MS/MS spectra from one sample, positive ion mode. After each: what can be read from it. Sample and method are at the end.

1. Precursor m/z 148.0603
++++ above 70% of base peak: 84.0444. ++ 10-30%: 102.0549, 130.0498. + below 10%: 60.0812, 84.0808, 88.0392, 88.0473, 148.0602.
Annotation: [M+H]+ of glutamic acid (C5H9NO4); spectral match. OC(=O)CCC(N)C(=O)O. Class: Organic acids and derivatives > Carboxylic acids and derivatives. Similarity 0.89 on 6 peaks. Observed at 0.3 min.
Peak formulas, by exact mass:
- 84.0444 C4H6NO+
- 102.0549 C4H8NO2+
- 130.0498 C5H8NO3+
- 148.0602 C5H10NO4+ (precursor)

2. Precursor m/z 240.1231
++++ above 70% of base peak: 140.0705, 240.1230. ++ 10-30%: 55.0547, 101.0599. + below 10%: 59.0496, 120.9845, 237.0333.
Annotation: The ion is C12H18NO4+. Confidence 0.99. Observed at 1.1 min.
Peak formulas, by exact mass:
- 55.0547 C4H7+
- 59.0496 C3H7O+
- 101.0599 C5H9O2+
- 140.0705 C7H10NO2+
- 240.1230 C12H18NO4+ (precursor)
Possible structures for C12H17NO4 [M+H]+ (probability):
- CCc1c(O)c(=O)ccn1CCCCC(=O)O (in silico) (17%)
- something else (83%)

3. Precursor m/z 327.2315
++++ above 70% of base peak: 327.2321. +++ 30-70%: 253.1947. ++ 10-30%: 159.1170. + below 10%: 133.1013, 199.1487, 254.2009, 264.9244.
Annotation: The ion is C22H31O2+. Class: Steroids and steroid derivatives. Confidence 1.00. Observed at 4.3 min.
Peak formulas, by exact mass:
- 133.1013 C10H13+
- 159.1170 C12H15+
- 199.1487 C15H19+
- 253.1947 C19H25+
- 327.2321 C22H31O2+ (precursor)

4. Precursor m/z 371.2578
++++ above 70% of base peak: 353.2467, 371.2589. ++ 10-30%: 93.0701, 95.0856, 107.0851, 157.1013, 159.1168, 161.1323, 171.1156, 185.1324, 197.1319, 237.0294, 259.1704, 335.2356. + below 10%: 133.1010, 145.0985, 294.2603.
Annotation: The ion is C24H35O3+. Class: Steroids and steroid derivatives. Confidence 1.00. Observed at 4.2 min.
Peak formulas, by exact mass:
- 93.0701 C7H9+
- 95.0856 C7H11+
- 107.0851 C8H11+
- 133.1010 C10H13+
- 157.1013 C12H13+
- 159.1168 C12H15+
- 161.1323 C12H17+
- 185.1324 C14H17+
- 197.1319 C15H17+
- 353.2467 C24H33O2+
- 371.2589 C24H35O3+ (precursor)

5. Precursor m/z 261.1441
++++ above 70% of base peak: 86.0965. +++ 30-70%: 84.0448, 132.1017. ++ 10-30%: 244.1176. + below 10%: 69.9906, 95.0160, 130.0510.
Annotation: [M+H]+ of gamma-Glutamylleucine (C11H20N2O5); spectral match. CC(C)CC(N=C(O)CCC(N)C(=O)O)C(=O)O Regioisomers cannot be ruled out by MS2. Compound class: Organic acids and derivatives > Carboxylic acids and derivatives. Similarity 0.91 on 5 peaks. Observed at 0.9 min.
Peak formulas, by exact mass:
- 84.0448 C4H6NO+
- 86.0965 C5H12N+
- 132.1017 C6H14NO2+
- 244.1176 C11H18NO5+

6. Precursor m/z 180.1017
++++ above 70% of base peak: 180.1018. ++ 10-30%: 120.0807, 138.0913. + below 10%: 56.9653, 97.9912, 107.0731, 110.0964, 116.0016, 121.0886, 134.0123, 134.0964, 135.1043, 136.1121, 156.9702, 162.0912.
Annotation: The ion is C10H14NO2+. Confidence 0.99. Observed at 3.7 min.
Peak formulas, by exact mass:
- 110.0964 C7H12N+
- 120.0807 C8H10N+
- 121.0886 C8H11N+•
- 134.0964 C9H12N+
- 136.1121 C9H14N+
- 138.0913 C8H12NO+
- 162.0912 C10H12NO+
- 180.1018 C10H14NO2+ (precursor)

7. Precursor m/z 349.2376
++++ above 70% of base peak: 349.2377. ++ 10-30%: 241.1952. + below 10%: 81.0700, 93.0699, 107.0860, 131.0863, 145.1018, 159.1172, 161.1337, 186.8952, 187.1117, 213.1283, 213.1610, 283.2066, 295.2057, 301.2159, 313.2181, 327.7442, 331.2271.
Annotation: The ion is C21H33O4+. Confidence 1.00. Observed at 3.3 min.
Peak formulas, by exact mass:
- 81.0700 C6H9+
- 93.0699 C7H9+
- 107.0860 C8H11+
- 131.0863 C10H11+
- 145.1018 C11H13+
- 159.1172 C12H15+
- 187.1117 C13H15O+
- 241.1952 C18H25+
- 295.2057 C21H27O+
- 301.2159 C20H29O2+
- 331.2271 C21H31O3+
- 349.2377 C21H33O4+ (precursor)
Possible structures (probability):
- Alfadolone, CC12CC(=O)C3C(CCC4CC(O)CCC43C)C1CCC2C(=O)CO as [M+H]+ (26%)
- CC(=O)C1(O)CCC2C3CCC4CC(O)CCC4(C)C3C(=O)CC21C as [M+H]+ (15%)
- 17alpha,21-Dihydroxypregnenolone, CC12CCC(O)CC1=CCC1C2CCC2(C)C1CCC2(O)C(=O)CO as [M+H]+ (7%)
- CC12CCC(O)CC1CCC1C2C(O)CC2(C)C1CCC2(O)C(=O)CO as [M+H-H2O]+ (7%)
- CC12CCC(O)CC1=CCC1C2CCC23COC(O)(CO)C2CCC13 as [M+H]+ (7%)
- something else (38%)

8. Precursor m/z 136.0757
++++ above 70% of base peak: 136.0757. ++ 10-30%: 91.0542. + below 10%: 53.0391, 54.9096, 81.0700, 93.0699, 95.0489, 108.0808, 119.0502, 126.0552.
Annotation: The ion is C8H10NO+. Confidence 1.00. Observed at 3.1 min.
Peak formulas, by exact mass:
- 53.0391 C4H5+
- 81.0700 C6H9+
- 91.0542 C7H7+
- 93.0699 C7H9+
- 95.0489 C6H7O+
- 108.0808 C7H10N+
- 136.0757 C8H10NO+ (precursor)

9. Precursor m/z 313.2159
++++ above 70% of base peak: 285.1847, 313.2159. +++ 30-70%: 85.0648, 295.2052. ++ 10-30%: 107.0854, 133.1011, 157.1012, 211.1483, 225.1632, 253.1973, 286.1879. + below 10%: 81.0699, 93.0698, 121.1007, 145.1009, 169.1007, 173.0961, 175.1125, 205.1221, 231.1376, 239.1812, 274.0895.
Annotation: The ion is C21H29O2+. Class: Steroids and steroid derivatives. Confidence 1.00. Observed at 3.6 min.
Peak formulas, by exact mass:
- 81.0699 C6H9+
- 85.0648 C5H9O+
- 93.0698 C7H9+
- 107.0854 C8H11+
- 121.1007 C9H13+
- 133.1011 C10H13+
- 145.1009 C11H13+
- 157.1012 C12H13+
- 169.1007 C13H13+
- 173.0961 C12H13O+
- 175.1125 C12H15O+
- 205.1221 C13H17O2+
- 211.1483 C16H19+
- 225.1632 C17H21+
- 231.1376 C15H19O2+
- 285.1847 C19H25O2+
- 295.2052 C21H27O+
- 313.2159 C21H29O2+ (precursor)

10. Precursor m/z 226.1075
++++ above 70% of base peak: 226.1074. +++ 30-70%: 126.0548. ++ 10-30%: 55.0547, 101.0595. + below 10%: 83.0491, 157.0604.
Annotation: Tentative composition C11H16NO4+. Confidence 0.63. Observed at 0.9 min.
Peak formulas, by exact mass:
- 55.0547 C4H7+
- 83.0491 C5H7O+
- 101.0595 C5H9O2+
- 126.0548 C6H8NO2+
- 226.1074 C11H16NO4+ (precursor)
Possible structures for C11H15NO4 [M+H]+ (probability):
- 5-(3-hydroxy-2-methyl-4-oxo-1-pyridinyl)pentanoic acid, Cc1c(O)c(=O)ccn1CCCCC(=O)O (35%)
- something else (65%)

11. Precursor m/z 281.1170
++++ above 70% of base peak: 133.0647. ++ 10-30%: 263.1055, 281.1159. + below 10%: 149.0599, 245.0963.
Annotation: The ion is C18H17O3+. Class: Furanoid lignans. Confidence 0.98. Observed at 3.6 min.
Peak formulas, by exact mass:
- 133.0647 C9H9O+
- 149.0599 C9H9O2+
- 245.0963 C18H13O+
- 281.1159 C18H17O3+ (precursor)

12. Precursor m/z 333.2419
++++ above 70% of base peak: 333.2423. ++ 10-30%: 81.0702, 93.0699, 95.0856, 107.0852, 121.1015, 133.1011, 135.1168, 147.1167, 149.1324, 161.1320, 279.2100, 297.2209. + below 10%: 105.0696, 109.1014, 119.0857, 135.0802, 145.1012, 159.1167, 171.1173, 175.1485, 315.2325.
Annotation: Likely formula C21H32O3 ([M+H]+, ion C21H33O3+). Class: Steroids and steroid derivatives. Confidence 0.93. Observed at 4.2 min.
Peak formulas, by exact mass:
- 81.0702 C6H9+
- 93.0699 C7H9+
- 95.0856 C7H11+
- 105.0696 C8H9+
- 107.0852 C8H11+
- 109.1014 C8H13+
- 119.0857 C9H11+
- 121.1015 C9H13+
- 133.1011 C10H13+
- 135.0802 C9H11O+
- 135.1168 C10H15+
- 145.1012 C11H13+
- 147.1167 C11H15+
- 149.1324 C11H17+
- 159.1167 C12H15+
- 161.1320 C12H17+
- 171.1173 C13H15+
- 175.1485 C13H19+
- 279.2100 C21H27+
- 297.2209 C21H29O+
- 315.2325 C21H31O2+
- 333.2423 C21H33O3+ (precursor)
Possible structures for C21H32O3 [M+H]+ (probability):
- CC12CCC(O)CC1CCC1C2CCC2(C)C(=CC=O)CCC12O (9%)
- CC12CCC3C(CCC4CC(O)CCC43C)C1CC=C2C(=O)CO (in silico) (7%)
- CC(=O)C1=CC(O)C2C3CCC4CC(O)CCC4(C)C3CCC12C (6%)
- Alfaxalone, CC(=O)C1CCC2C3CCC4CC(O)CCC4(C)C3C(=O)CC12C (6%)
- CC(=O)C12OC1CC1C3CCC4CC(O)CCC4(C)C3CCC12C (3%)
- something else (69%)

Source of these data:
Source: Rattus
MS platform: Q Exactive
Preparation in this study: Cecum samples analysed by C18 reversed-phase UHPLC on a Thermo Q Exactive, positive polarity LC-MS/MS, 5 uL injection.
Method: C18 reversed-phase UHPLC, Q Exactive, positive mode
Material: cecum
Dataset: SEED - Rat Cecum
Keywords: SEED, CMI, rat, cecum
Accession: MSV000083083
